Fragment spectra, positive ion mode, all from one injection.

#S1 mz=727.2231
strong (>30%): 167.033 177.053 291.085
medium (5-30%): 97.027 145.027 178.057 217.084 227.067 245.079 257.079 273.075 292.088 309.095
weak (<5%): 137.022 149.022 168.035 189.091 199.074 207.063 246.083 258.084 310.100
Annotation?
Composition C36H39O16+; not identified further. Estimated probability 0.92. RT = 4.4 min.
Peaks: 97.027 C5H5O2+; 145.027 C9H5O2+; 149.022 C8H5O3+; 167.033 C8H7O4+; 177.053 C10H9O3+; 189.091 C12H13O2+; 217.084 C13H13O3+; 227.067 C14H11O3+; 245.079 C14H13O4+; 257.079 C15H13O4+; 273.075 C15H13O5+; 291.085 C15H15O6+; 309.095 C15H17O7+

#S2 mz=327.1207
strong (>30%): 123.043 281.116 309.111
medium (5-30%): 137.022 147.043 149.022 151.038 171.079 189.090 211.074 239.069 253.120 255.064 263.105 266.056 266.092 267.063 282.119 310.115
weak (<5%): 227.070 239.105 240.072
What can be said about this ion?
Composition C19H19O5+; not identified further. Estimated probability 1.00. RT = 5.2 min.
Peaks: 123.043 C7H7O2+; 137.022 C7H5O3+; 147.043 C9H7O2+; 149.022 C8H5O3+; 151.038 C8H7O3+; 171.079 C12H11O+; 189.090 C12H13O2+; 211.074 C14H11O2+; 227.070 C14H11O3+; 239.069 C15H11O3+ (loss of C4H8O2); 239.105 C16H15O2+ (loss of C3H4O3); 253.120 C17H17O2+ (loss of C2H2O3); 255.064 C15H11O4+ (loss of C4H8O); 263.105 C18H15O2+ (loss of CH2O2 + H2O); 267.063 C16H11O4+ (loss of C3H8O); 281.116 C18H17O3+ (loss of CH2O2); 309.111 C19H17O4+ (loss of H2O)

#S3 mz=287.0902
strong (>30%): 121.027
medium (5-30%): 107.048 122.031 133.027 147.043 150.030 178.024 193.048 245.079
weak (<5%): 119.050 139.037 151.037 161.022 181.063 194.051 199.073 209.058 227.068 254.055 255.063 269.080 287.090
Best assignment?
Level 2: licochalcone B | C16H14O5 | [M+H]+ | COc1c(C=CC(=O)c2ccc(O)cc2)ccc(O)c1O. RT = 4.4 min.
Peaks: 107.048 C7H7O+; 121.027 C7H5O2+; 133.027 C8H5O2+; 139.037 C7H7O3+; 147.043 C9H7O2+ coumaroyl acylium; 151.037 C8H7O3+; 161.022 C9H5O3+; 181.063 C13H9O+; 193.048 C10H9O4+ (loss of C6H6O); 199.073 C13H11O2+ (loss of C3H4O3); 209.058 C14H9O2+ (loss of C2H6O3); 227.068 C14H11O3+ (loss of C2H4O2); 245.079 C14H13O4+ (loss of C2H2O); 255.063 C15H11O4+ (loss of CH4O); 269.080 C16H13O4+ (loss of H2O); 287.090 precursor

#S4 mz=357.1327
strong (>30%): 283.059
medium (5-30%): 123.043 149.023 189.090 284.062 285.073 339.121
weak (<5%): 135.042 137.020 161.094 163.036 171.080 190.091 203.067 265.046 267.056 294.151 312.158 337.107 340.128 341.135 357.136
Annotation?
Ion C20H21O6+, likely [M+H]+ of C20H20O6; structure open. Estimated probability 0.80. RT = 4.5 min.
Peaks: 123.043 C7H7O2+; 149.023 C8H5O3+; 189.090 C12H13O2+; 283.059 C16H11O5+ (loss of C4H10O); 285.073 C16H13O5+ (loss of C4H8O); 339.121 C20H19O5+ (loss of H2O)

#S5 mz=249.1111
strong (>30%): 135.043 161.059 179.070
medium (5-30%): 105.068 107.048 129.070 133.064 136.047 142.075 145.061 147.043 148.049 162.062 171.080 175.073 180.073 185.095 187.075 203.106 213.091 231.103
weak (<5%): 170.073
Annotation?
Composition C14H17O4+; not identified further. Estimated probability 0.97. RT = 4.1 min.
Peaks: 105.068 C8H9+; 107.048 C7H7O+; 129.070 C10H9+; 133.064 C9H9O+; 135.043 C8H7O2+; 147.043 C9H7O2+; 161.059 C10H9O2+ (loss of C4H8O2); 171.080 C12H11O+ (loss of C2H6O3); 175.073 C11H11O2+ (loss of C3H6O2); 179.070 C10H11O3+ (loss of C4H6O); 185.095 C13H13O+ (loss of CH2O2 + H2O); 187.075 C12H11O2+ (loss of C2H6O2); 203.106 C13H15O2+ (loss of CH2O2); 213.091 C14H13O2+ (loss of 2 H2O)

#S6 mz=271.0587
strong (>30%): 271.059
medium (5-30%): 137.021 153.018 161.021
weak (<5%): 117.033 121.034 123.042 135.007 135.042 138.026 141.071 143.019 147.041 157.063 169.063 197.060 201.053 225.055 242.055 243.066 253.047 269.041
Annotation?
Composition C15H11O5+; not identified further. Estimated probability 1.00. RT = 4.1 min.
Peaks: 117.033 C8H5O+; 123.042 C7H7O2+; 135.042 C8H7O2+; 137.021 C7H5O3+; 153.018 C7H5O4+; 157.063 C11H9O+; 161.021 C9H5O3+; 169.063 C12H9O+; 197.060 C13H9O2+ (loss of C2H2O3); 201.053 C12H9O3+ (loss of C3H2O2); 253.047 C15H9O4+ (loss of H2O); 271.059 precursor

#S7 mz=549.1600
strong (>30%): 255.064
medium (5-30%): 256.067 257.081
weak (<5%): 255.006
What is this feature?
Composition C26H29O13+; not identified further. Estimated probability 0.94. RT = 3.5 min.
Peaks: 255.064 C15H11O4+; 257.081 C15H13O4+

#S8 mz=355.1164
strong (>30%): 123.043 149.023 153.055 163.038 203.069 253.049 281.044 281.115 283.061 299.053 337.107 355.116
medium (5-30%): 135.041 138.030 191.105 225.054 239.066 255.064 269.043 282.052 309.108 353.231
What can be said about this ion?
Ion C20H19O6+, likely [M+H]+ of C20H18O6; structure open. Estimated probability 0.82. RT = 5.2 min.
Peaks: 123.043 C7H7O2+; 149.023 C8H5O3+; 153.055 C8H9O3+; 163.038 C9H7O3+; 191.105 C12H15O2+; 203.069 C12H11O3+; 225.054 C14H9O3+; 239.066 C15H11O3+; 253.049 C15H9O4+; 255.064 C15H11O4+; 269.043 C15H9O5+ (loss of C5H10O); 281.044 C16H9O5+ (loss of C4H10O); 281.115 C18H17O3+ (loss of C2H2O3); 299.053 C16H11O6+ (loss of C4H8); 309.108 C19H17O4+ (loss of CH2O2); 337.107 C20H17O5+ (loss of H2O); 355.116 precursor

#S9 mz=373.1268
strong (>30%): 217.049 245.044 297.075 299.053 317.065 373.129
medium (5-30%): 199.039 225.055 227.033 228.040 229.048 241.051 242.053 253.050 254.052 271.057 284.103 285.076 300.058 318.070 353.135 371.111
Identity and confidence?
Tentative composition C20H21O7+. Estimated probability 0.56. RT = 5.1 min.
Peaks: 199.039 C12H7O3+; 217.049 C12H9O4+; 225.055 C14H9O3+; 227.033 C13H7O4+; 229.048 C13H9O4+; 245.044 C13H9O5+; 253.050 C15H9O4+; 271.057 C15H11O5+; 285.076 C16H13O5+ (loss of C4H8O2); 297.075 C17H13O5+ (loss of C3H8O2); 299.053 C16H11O6+ (loss of C4H10O); 317.065 C16H13O7+ (loss of C4H8); 373.129 precursor

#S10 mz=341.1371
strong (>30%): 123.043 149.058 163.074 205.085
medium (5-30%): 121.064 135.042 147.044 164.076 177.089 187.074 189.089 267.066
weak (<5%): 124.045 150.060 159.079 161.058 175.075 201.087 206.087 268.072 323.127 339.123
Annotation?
Ion C20H21O5+, likely [M+H]+ of C20H20O5; structure open. Estimated probability 0.93. RT = 4.9 min.
Peaks: 121.064 C8H9O+; 123.043 C7H7O2+; 135.042 C8H7O2+; 147.044 C9H7O2+; 149.058 C9H9O2+; 161.058 C10H9O2+; 163.074 C10H11O2+; 177.089 C11H13O2+; 187.074 C12H11O2+; 189.089 C12H13O2+; 205.085 C12H13O3+; 323.127 C20H19O4+ (loss of H2O)

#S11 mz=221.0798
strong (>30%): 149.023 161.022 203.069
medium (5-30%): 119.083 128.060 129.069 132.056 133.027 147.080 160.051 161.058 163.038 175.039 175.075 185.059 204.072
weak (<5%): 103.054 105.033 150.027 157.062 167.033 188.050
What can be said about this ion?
Ion C12H13O4+, likely [M+H]+ of C12H12O4; structure open. Estimated probability 0.93. RT = 4.7 min.
Candidates for C12H12O4 [M+H]+, with the chance of each: Tubasaure, CC1(C)C=Cc2c(ccc(C(=O)O)c2O)O1: 8%; C=C(C)C1Cc2c(ccc(C(=O)O)c2O)O1: 8%; not listed: 84%
Peaks: 105.033 C7H5O+; 129.069 C10H9+ (loss of C2H4O4); 133.027 C8H5O2+ (loss of C4H8O2); 147.080 C10H11O+ (loss of C2H2O3); 149.023 C8H5O3+ (loss of C4H8O); 161.022 C9H5O3+ (loss of C3H8O); 161.058 C10H9O2+ (loss of C2H4O2); 163.038 C9H7O3+ (loss of C3H6O); 167.033 C8H7O4+ (loss of C4H6); 175.039 C10H7O3+ (loss of C2H6O); 175.075 C11H11O2+ (loss of CH2O2); 185.059 C12H9O2+ (loss of 2 H2O); 203.069 C12H11O3+ (loss of H2O)

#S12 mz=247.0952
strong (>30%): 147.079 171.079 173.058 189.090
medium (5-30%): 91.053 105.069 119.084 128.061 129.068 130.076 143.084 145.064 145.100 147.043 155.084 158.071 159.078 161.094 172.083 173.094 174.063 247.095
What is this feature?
Composition C14H15O4+; not identified further. Estimated probability 0.99. RT = 4.6 min.
Peaks: 91.053 C7H7+; 105.069 C8H9+; 119.084 C9H11+; 129.068 C10H9+; 143.084 C11H11+; 145.064 C10H9O+; 145.100 C11H13+; 147.043 C9H7O2+; 147.079 C10H11O+; 155.084 C12H11+ (loss of C2H4O4); 159.078 C11H11O+ (loss of C3H4O3); 161.094 C11H13O+ (loss of C3H2O3); 171.079 C12H11O+ (loss of C2H4O3); 173.058 C11H9O2+ (loss of C3H6O2); 173.094 C12H13O+ (loss of C2H2O3); 189.090 C12H13O2+ (loss of C2H2O2); 247.095 precursor

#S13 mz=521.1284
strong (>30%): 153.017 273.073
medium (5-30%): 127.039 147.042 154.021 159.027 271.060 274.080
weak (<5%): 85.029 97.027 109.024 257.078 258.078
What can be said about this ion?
Composition C24H25O13+; not identified further. Estimated probability 0.98. RT = 4.3 min.
Peaks: 127.039 C6H7O3+; 147.042 C9H7O2+; 153.017 C7H5O4+; 159.027 C6H7O5+; 271.060 C15H11O5+; 273.073 C15H13O5+

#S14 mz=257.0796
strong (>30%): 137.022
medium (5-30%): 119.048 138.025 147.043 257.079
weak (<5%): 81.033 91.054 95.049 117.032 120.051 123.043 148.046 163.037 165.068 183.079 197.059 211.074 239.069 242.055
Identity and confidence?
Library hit: isoliquiritigenin; C15H12O4; [M+H]+; O=C(C=Cc1ccc(O)cc1)c1ccc(O)cc1O. Ambiguous: Liquiritigenin (O=C1CC(c2ccc(O)cc2)Oc2cc(O)ccc21) fits too. RT = 3.7 min.
Peaks: 81.033 C5H5O+; 91.054 C7H7+; 95.049 C6H7O+; 117.032 C8H5O+; 119.048 C8H7O+; 123.043 C7H7O2+; 137.022 C7H5O3+; 147.043 C9H7O2+; 163.037 C9H7O3+ (loss of C6H6O); 165.068 C13H9+ (loss of C2H4O4); 183.079 C13H11O+ (loss of C2H2O3); 197.059 C13H9O2+ (loss of C2H4O2); 211.074 C14H11O2+ (loss of CH2O2); 239.069 C15H11O3+ (loss of H2O); 257.079 precursor

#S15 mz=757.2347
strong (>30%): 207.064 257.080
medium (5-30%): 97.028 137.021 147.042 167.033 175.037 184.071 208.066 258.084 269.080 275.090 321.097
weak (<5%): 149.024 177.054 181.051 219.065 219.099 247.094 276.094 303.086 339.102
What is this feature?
Composition C37H41O17+; not identified further. Estimated probability 0.97. RT = 4.7 min.
Peaks: 97.028 C5H5O2+; 137.021 C7H5O3+; 147.042 C9H7O2+; 167.033 C8H7O4+; 175.037 C10H7O3+; 177.054 C10H9O3+; 207.064 C11H11O4+; 257.080 C15H13O4+; 269.080 C16H13O4+; 275.090 C15H15O5+; 321.097 C16H17O7+

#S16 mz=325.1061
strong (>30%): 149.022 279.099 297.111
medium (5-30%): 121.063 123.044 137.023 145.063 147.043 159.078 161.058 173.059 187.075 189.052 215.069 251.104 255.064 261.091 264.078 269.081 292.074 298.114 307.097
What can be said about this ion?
Composition C19H17O5+; not identified further. Estimated probability 0.99. RT = 5.0 min.
Peaks: 121.063 C8H9O+; 123.044 C7H7O2+; 137.023 C7H5O3+; 145.063 C10H9O+; 147.043 C9H7O2+; 149.022 C8H5O3+; 159.078 C11H11O+; 161.058 C10H9O2+; 173.059 C11H9O2+; 187.075 C12H11O2+; 189.052 C11H9O3+; 215.069 C13H11O3+; 251.104 C17H15O2+ (loss of C2H2O3); 255.064 C15H11O4+ (loss of C4H6O); 261.091 C18H13O2+ (loss of CH2O2 + H2O); 269.081 C16H13O4+ (loss of C3H4O); 279.099 C18H15O3+ (loss of CH2O2); 297.111 C18H17O4+ (loss of CO); 307.097 C19H15O4+ (loss of H2O)

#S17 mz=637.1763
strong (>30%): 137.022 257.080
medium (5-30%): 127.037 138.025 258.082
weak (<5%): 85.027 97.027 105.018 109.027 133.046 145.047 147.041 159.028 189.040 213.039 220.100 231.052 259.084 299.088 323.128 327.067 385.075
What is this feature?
Composition C29H33O16+; not identified further. Class: Flavonoids. Estimated probability 1.00. RT = 4.0 min.
Peaks: 127.037 C6H7O3+; 137.022 C7H5O3+; 145.047 C6H9O4+; 257.080 C15H13O4+

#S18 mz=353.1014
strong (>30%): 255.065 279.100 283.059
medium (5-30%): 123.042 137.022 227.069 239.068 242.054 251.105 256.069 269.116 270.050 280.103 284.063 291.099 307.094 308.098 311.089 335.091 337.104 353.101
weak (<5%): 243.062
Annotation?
Composition C20H17O6+; not identified further. Estimated probability 0.99. RT = 4.8 min.
Peaks: 123.042 C7H7O2+; 137.022 C7H5O3+; 227.069 C14H11O3+; 239.068 C15H11O3+; 243.062 C14H11O4+; 251.105 C17H15O2+; 255.065 C15H11O4+ (loss of C5H6O2); 269.116 C17H17O3+ (loss of C3O3); 279.100 C18H15O3+ (loss of C2H2O3); 283.059 C16H11O5+ (loss of C4H6O); 291.099 C19H15O3+ (loss of CH2O3); 307.094 C19H15O4+ (loss of CH2O2); 311.089 C18H15O5+ (loss of C2H2O); 335.091 C20H15O5+ (loss of H2O); 353.101 precursor

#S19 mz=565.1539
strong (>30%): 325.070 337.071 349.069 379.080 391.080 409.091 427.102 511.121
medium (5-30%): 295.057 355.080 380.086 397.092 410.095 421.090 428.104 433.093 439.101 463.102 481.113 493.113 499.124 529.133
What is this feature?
Putatively Isoschaftoside (C26H28O14, [M+H]+): O=c1cc(-c2ccc(O)cc2)oc2c(C3OC(CO)C(O)C(O)C3O)c(O)c(C3OCC(O)C(O)C3O)c(O)c12. RT = 3.5 min.
Peaks: 295.057 C17H11O5+; 325.070 C18H13O6+; 355.080 C19H15O7+; 409.091 C15H21O13+; 433.093 C17H21O13+; 439.101 C23H19O9+; 481.113 C25H21O10+ (loss of CH8O4); 493.113 C26H21O10+ (loss of H8O4); 499.124 C25H23O11+ (loss of CH6O3); 511.121 C26H23O11+ (loss of 3 H2O); 529.133 C26H25O12+ (loss of 2 H2O)

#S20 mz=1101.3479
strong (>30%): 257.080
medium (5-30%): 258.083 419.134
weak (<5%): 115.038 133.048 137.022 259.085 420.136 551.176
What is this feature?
Tentative composition C52H61O26+. Estimated probability 0.64. RT = 4.3 min.
Peaks: 257.080 C15H13O4+

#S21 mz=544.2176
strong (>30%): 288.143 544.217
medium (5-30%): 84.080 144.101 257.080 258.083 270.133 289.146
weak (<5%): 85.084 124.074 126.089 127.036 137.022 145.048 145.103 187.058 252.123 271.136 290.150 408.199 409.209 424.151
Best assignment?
Ion C28H34NO10+, likely [M+H]+ of C28H33NO10; structure open. Estimated probability 0.94. RT = 3.8 min.
Peaks: 84.080 C5H10N+; 124.074 C7H10NO+; 126.089 C7H12NO+; 137.022 C7H5O3+; 144.101 C7H14NO2+; 257.080 C15H13O4+; 270.133 C13H20NO5+; 288.143 C13H22NO6+; 408.199 C21H30NO7+; 544.217 precursor

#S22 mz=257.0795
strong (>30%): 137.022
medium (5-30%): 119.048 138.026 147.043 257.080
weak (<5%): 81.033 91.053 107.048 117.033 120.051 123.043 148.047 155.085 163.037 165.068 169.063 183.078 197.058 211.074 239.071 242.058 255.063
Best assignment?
Composition C15H13O4+; not identified further. Estimated probability 1.00. RT = 4.4 min.
Peaks: 91.053 C7H7+; 119.048 C8H7O+; 137.022 C7H5O3+; 147.043 C9H7O2+; 257.080 precursor

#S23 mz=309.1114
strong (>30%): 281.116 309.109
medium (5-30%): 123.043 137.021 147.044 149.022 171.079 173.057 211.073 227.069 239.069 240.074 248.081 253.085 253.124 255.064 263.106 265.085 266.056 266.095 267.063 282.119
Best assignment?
Composition C19H17O4+; not identified further. Estimated probability 1.00. RT = 5.1 min.
Peaks: 123.043 C7H7O2+; 137.021 C7H5O3+; 147.044 C9H7O2+; 149.022 C8H5O3+; 171.079 C12H11O+; 173.057 C11H9O2+; 211.073 C14H11O2+ (loss of C5H6O2); 227.069 C14H11O3+ (loss of C5H6O); 239.069 C15H11O3+ (loss of C4H6O); 253.085 C16H13O3+ (loss of C3H4O); 255.064 C15H11O4+ (loss of C4H6); 263.106 C18H15O2+ (loss of CH2O2); 265.085 C17H13O3+ (loss of C2H4O); 267.063 C16H11O4+ (loss of C3H6); 281.116 C18H17O3+ (loss of CO); 309.109 precursor

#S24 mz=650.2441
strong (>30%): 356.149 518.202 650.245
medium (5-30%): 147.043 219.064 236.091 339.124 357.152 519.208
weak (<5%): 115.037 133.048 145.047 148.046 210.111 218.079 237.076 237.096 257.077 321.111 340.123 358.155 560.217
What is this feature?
Ion C31H40NO14+, likely [M+H]+ of C31H39NO14; structure open. Estimated probability 0.88. RT = 3.8 min.
Peaks: 115.037 C5H7O3+; 133.048 C5H9O4+; 147.043 C9H7O2+; 210.111 C11H16NO3+; 219.064 C12H11O4+; 236.091 C12H14NO4+; 339.124 C13H23O10+; 518.202 C26H32NO10+; 650.245 precursor

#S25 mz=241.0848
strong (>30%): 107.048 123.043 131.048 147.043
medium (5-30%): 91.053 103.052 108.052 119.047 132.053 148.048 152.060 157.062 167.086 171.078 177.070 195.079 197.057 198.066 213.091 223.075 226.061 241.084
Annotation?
Composition C15H13O3+; not identified further. Estimated probability 1.00. RT = 3.4 min.
Peaks: 91.053 C7H7+; 103.052 C8H7+; 107.048 C7H7O+; 119.047 C8H7O+; 123.043 C7H7O2+; 131.048 C9H7O+; 147.043 C9H7O2+ (loss of C6H6O); 157.062 C11H9O+ (loss of C4H4O2); 167.086 C13H11+ (loss of C2H2O3); 171.078 C12H11O+ (loss of C3H2O2); 195.079 C14H11O+ (loss of CH2O2); 197.057 C13H9O2+ (loss of C2H4O); 213.091 C14H13O2+ (loss of CO); 223.075 C15H11O2+ (loss of H2O); 241.084 precursor

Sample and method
Source given for the study: food metagenome
MS platform: maXis
Study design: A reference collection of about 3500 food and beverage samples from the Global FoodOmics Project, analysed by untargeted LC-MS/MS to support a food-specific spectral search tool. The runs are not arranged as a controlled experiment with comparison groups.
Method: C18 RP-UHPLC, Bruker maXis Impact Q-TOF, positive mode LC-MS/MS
Extract: ethanol
Material: food and beverage
Data set: Global Foodomics dataset 3500
